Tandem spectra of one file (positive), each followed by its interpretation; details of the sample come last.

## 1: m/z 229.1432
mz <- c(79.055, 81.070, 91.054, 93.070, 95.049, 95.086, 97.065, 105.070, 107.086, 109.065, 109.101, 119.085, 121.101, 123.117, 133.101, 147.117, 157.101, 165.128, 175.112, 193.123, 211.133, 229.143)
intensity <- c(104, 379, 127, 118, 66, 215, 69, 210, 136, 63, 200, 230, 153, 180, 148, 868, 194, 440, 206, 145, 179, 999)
ion <- c("C6H7+", "C6H9+", "C7H7+", "C7H9+", "C6H7O+", "C7H11+", "C6H9O+", "C8H9+", "C8H11+", "C7H9O+", "C8H13+", "C9H11+", "C9H13+", "C9H15+", "C10H13+", "C11H15+", "C12H13+", "C11H17O+", "C12H15O+", "C12H17O2+", NA, "C12H21O4+ (precursor)")
Assignment: Level 3: C12H20O4 | [M+H]+ | FA 12:2;O2 or isomer. (fatty acid). Retention 539 s.

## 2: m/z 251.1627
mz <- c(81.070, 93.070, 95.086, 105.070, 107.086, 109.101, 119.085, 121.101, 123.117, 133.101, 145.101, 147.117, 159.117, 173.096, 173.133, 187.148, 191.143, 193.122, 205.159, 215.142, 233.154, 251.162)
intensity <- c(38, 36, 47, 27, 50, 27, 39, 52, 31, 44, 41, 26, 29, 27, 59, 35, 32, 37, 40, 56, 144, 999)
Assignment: No confident match or formula. Retention 537 s.

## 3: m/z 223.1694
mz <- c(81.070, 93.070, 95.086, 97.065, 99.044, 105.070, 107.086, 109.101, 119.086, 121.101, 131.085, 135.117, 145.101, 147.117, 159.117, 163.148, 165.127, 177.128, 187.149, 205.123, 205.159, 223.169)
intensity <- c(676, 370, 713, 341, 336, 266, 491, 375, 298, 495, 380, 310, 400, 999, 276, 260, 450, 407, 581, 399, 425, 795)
ion <- c("C6H9+", "C7H9+", "C7H11+", "C6H9O+", "C5H7O2+", "C8H9+", "C8H11+", "C8H13+", "C9H11+", "C9H13+", NA, "C10H15+", "C11H13+", "C11H15+", "C12H15+", "C12H19+", "C11H17O+", "C12H17O+", "C14H19+", NA, "C14H21O+", "C14H23O2+ (precursor)")
Assignment: Composition C14H23O2+; not identified further. Retention 533 s.

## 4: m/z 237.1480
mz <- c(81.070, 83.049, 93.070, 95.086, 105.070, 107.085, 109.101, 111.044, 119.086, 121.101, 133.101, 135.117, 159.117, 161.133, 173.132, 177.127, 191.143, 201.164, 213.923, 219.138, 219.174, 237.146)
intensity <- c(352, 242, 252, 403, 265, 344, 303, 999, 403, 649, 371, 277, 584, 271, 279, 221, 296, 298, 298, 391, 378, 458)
ion <- c("C6H9+", "C5H7O+", "C7H9+", "C7H11+", "C8H9+", "C8H11+", "C8H13+", "C6H7O2+", "C9H11+", "C9H13+", "C10H13+", "C10H15+", "C12H15+", "C12H17+", "C13H17+", "C12H17O+", "C13H19O+", NA, NA, "C14H19O2+", NA, "C14H21O3+ (precursor)")
Assignment: C14H21O3+; most likely C14H20O3 as [M+H]+. No structure assigned. Retention 541 s.

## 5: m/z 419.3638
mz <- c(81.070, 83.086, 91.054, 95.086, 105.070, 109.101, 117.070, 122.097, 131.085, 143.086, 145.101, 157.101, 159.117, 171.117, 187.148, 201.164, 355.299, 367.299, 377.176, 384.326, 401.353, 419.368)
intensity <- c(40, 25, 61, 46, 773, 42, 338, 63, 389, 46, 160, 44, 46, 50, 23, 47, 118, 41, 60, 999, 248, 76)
ion <- c(NA, NA, "C7H7+", "C7H11+", "C8H9+", "C8H13+", "C9H9+", "C8H12N+", "C10H11+", "C11H11+", "C11H13+", "C12H13+", "C12H15+", "C13H15+", NA, "C15H21+", "C25H39O+", NA, NA, "C26H42NO+", "C26H45N2O+", "C26H47N2O2+ (precursor)")
Assignment: C26H47N2O2+; most likely C26H46N2O2 as [M+H]+. No structure assigned. Retention 538 s.

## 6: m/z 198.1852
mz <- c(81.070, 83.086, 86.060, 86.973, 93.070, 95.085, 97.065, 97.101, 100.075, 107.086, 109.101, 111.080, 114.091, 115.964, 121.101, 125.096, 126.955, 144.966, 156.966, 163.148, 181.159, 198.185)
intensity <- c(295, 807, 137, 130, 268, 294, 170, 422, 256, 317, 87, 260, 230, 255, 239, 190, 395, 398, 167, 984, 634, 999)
ion <- c("C6H9+", "C6H11+", "C4H8NO+", NA, "C7H9+", "C7H11+", "C6H9O+", "C7H13+", "C5H10NO+", "C8H11+", "C8H13+", "C7H11O+", "C6H12NO+", NA, "C9H13+", "C8H13O+", NA, NA, NA, "C12H19+", "C12H21O+", "C12H24NO+ (precursor)")
Assignment: Composition C12H24NO+; not identified further. Retention 530 s.

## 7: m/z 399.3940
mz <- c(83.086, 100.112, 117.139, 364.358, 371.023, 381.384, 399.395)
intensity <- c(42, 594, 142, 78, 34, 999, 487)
ion <- c("C6H11+", "C6H14N+", "C6H17N2+", "C24H46NO+", NA, "C24H49N2O+", "C24H51N2O2+ (precursor)")
Assignment: C24H51N2O2+; most likely C24H50N2O2 as [M+H]+. No structure assigned. Class: Fatty Acyls. Retention 534 s.
Structure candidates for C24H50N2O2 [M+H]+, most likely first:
30% N-(6-aminohexyl)-12-hydroxyoctadecanamide, CCCCCCC(O)CCCCCCCCCCC(=O)NCCCCCCN
4% CCCCCCCCCCCCCCCC(O)CC(=O)NCCCCCCN (in silico)
3% CCCCCCCCC(O)CCCCCCCCC(=O)NCCCCCCN (in silico)
63% not listed

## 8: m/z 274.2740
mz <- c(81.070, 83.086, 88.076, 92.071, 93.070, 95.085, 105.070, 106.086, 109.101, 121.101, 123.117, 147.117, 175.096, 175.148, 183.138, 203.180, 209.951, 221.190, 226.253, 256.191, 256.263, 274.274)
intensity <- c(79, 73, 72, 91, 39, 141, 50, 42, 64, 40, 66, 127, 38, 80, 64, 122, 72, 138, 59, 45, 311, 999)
ion <- c("C6H9+", "C6H11+", "C4H10NO+", "C3H10NO2+", "C7H9+", "C7H11+", NA, "C4H12NO2+", "C8H13+", "C9H13+", "C9H15+", NA, NA, NA, NA, NA, NA, NA, "C15H32N+", NA, "C16H34NO+", "C16H36NO2+ (precursor)")
Assignment: Composition C16H36NO2+; not identified further. Retention 529 s.
